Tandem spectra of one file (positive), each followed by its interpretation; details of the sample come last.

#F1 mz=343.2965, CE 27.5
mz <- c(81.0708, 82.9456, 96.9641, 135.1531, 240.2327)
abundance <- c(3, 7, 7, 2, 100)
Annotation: Composition C19H39N2O3+; not identified further. Class: Carboxylic acids and derivatives. RT = 33.7 min.
Peak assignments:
  m/z 240.2327 C15H30NO+

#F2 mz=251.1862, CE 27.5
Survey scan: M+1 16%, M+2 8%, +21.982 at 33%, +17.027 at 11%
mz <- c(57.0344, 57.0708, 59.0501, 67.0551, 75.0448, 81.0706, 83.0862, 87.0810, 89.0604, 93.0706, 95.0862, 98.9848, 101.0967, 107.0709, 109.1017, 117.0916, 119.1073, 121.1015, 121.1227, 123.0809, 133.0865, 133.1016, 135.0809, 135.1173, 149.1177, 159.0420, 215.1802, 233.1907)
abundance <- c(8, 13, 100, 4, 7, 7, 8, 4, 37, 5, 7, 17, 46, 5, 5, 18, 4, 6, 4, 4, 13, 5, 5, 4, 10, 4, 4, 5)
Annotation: Likely formula C12H26O5 ([M+H]+, ion C12H27O5+). RT = 33.8 min.
Peak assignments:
  m/z 149.1177 C7H17O3+
  m/z 135.0809 C9H11O+
  m/z 133.1016 C10H13+
  m/z 133.0865 C6H13O3+
  m/z 121.1015 C9H13+
  m/z 117.0916 C6H13O2+
  m/z 109.1017 C8H13+
  m/z 107.0709 C4H11O3+
  m/z 101.0967 C6H13O+
  m/z 95.0862 C7H11+
  m/z 93.0706 C7H9+
  m/z 89.0604 C4H9O2+
  m/z 83.0862 C6H11+
  m/z 81.0706 C6H9+
  m/z 75.0448 C3H7O2+
  m/z 59.0501 C3H7O+
  m/z 57.0708 C4H9+
  m/z 57.0344 C3H5O+

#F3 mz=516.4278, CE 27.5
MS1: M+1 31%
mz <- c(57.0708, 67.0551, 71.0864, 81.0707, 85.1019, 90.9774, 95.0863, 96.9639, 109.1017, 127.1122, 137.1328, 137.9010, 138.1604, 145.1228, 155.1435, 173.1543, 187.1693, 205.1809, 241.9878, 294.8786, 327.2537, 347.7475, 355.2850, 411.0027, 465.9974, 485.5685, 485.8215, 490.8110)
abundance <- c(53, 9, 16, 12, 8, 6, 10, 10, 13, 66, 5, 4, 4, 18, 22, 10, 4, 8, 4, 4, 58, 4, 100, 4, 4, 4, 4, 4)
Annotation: Likely formula C29H54O6 ([M+NH4]+, ion C29H58NO6+). Class: Glycerolipids. RT = 33.8 min.
Peak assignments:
  m/z 355.2850 C21H39O4+
  m/z 327.2537 C19H35O4+
  m/z 205.1809 C11H25O3+
  m/z 187.1693 C11H23O2+
  m/z 173.1543 C10H21O2+
  m/z 155.1435 C10H19O+
  m/z 145.1228 C8H17O2+
  m/z 137.1328 C10H17+
  m/z 127.1122 C8H15O+
  m/z 109.1017 C8H13+
  m/z 95.0863 C7H11+
  m/z 85.1019 C6H13+
  m/z 81.0707 C6H9+
  m/z 71.0864 C5H11+
  m/z 67.0551 C5H7+
  m/z 57.0708 C4H9+

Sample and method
Source: Homo sapiens
MS platform: Thermo Q Exactive Orbitrap
Run details: material: adipose tissue; clinical group: healthy; extract: acetonitrile phase (polar lipids); sample source: Gluteal WAT; extraction phase: ACN; chromatography: Reversed phase; Thermo Accucore C18 (150 x 2.1mm,2.6um)
Project: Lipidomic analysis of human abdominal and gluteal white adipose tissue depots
